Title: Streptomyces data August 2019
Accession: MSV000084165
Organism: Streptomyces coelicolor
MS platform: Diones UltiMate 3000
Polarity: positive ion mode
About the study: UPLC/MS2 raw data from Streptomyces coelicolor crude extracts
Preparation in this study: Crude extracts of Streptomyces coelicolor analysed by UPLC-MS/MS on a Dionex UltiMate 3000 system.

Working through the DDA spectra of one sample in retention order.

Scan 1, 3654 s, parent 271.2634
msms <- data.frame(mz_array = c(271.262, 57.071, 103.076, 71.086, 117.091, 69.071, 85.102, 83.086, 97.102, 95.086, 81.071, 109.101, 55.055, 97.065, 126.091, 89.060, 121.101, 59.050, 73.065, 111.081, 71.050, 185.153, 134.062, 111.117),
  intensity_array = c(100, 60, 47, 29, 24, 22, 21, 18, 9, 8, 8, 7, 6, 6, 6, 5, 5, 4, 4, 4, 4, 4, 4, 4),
  label = c("precursor", "C4H9+", "C5H11O2+", "C5H11+", "C6H13O2+", "C5H9+", "C6H13+", "C6H11+", "C7H13+", "C7H11+", "C6H9+", "C8H13+", "C4H7+", "C6H9O+", NA, NA, "C9H13+", "C3H7O+", "C4H9O+", "C7H11O+", "C4H7O+", "C11H21O2+ (C6H14 lost)", NA, "C8H15+"))
Best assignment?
Likely formula C17H34O2 ([M+H]+, ion C17H35O2+). Class: Fatty Acyls.
Chance of each structure for C17H34O2 [M+H]+: Methyl hexadecanoate, CCCCCCCCCCCCCCCC(=O)OC 0.38; something else 0.62

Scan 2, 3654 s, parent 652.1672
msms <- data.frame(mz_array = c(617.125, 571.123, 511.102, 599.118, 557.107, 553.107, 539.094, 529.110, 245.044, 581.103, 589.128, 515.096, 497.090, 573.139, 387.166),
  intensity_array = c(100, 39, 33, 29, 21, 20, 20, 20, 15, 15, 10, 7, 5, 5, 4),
  label = c("C32H25O13+ (H2O + NH3 lost)", "C31H23O11+ (CH7NO3 lost)", "C29H19O9+", "C32H23O12+ (2 H2O + NH3 lost)", "C30H21O11+ (C2H9NO3 lost)", NA, "C30H19O10+", "C29H21O10+", "C13H9O5+", NA, NA, "C28H19O10+", "C21H21O14+", "C31H25O11+ (CH5NO3 lost)", NA))
Identity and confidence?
Likely formula C32H26O14 ([M+NH4]+, ion C32H30NO14+).
Chance of each structure for C32H26O14 [M+NH4]+: Actinorhodin, CC1OC(CC(=O)O)Cc2c1c(O)c1c(O)c(-c3cc(=O)c4c(=O)c5c(c(=O)c=4c3=O)C(C)OC(CC(=O)O)C5)cc(O)c1c2O 0.18; CC1OC(CC(=O)O)Cc2c1c(O)c1c(O)cc(-c3cc(=O)c4c(=O)c5c(c(=O)c=4c3=O)CC(CC(=O)O)OC5C)c(O)c1c2O 0.06; something else 0.76

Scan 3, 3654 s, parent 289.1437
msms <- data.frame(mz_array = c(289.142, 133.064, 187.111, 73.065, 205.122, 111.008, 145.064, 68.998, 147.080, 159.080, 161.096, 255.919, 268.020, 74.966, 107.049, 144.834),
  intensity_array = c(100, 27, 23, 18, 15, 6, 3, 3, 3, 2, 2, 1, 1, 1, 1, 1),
  label = c("precursor", "C9H9O+", "C13H15O+", "C4H9O+", "C13H17O2+ (C4H4O2 lost)", "C5H3O3+", "C10H9O+", "C3HO2+", "C10H11O+", "C11H11O+", "C11H13O+", NA, NA, NA, "C7H7O+", NA))
Which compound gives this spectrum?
The ion is C17H21O4+.

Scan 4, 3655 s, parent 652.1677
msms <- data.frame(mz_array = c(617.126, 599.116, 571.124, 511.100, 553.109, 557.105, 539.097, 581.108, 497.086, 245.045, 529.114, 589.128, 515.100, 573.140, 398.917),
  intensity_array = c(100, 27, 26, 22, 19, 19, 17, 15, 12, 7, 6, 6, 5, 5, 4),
  label = c("C32H25O13+ (H2O + NH3 lost)", "C32H23O12+ (2 H2O + NH3 lost)", "C31H23O11+ (CH7NO3 lost)", "C29H19O9+", "C31H21O10+ (CH9NO4 lost)", "C30H21O11+ (C2H9NO3 lost)", "C30H19O10+", "C32H21O11+ (H9NO3 lost)", NA, "C13H9O5+", "C29H21O10+", NA, NA, "C31H25O11+ (CH5NO3 lost)", NA))
What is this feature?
Likely formula C32H26O14 ([M+NH4]+, ion C32H30NO14+).
Chance of each structure for C32H26O14 [M+NH4]+: Actinorhodin, CC1OC(CC(=O)O)Cc2c1c(O)c1c(O)c(-c3cc(=O)c4c(=O)c5c(c(=O)c=4c3=O)C(C)OC(CC(=O)O)C5)cc(O)c1c2O 0.18; CC1OC(CC(=O)O)Cc2c1c(O)c1c(O)cc(-c3cc(=O)c4c(=O)c5c(c(=O)c=4c3=O)CC(CC(=O)O)OC5C)c(O)c1c2O 0.06; something else 0.76

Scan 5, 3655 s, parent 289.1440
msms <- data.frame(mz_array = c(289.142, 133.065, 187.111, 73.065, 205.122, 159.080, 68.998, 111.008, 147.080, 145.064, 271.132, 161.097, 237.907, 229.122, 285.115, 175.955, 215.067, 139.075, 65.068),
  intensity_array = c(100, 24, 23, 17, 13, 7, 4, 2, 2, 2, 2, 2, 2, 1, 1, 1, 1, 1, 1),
  label = c("precursor", "C9H9O+", "C13H15O+", "C4H9O+", "C13H17O2+ (C4H4O2 lost)", "C11H11O+", "C3HO2+", "C5H3O3+", "C10H11O+", "C10H9O+", "C17H19O3+ (H2O lost)", "C11H13O+", NA, "C15H17O2+ (C2H4O2 lost)", NA, NA, NA, "C8H11O2+", NA))
Annotation?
The ion is C17H21O4+.
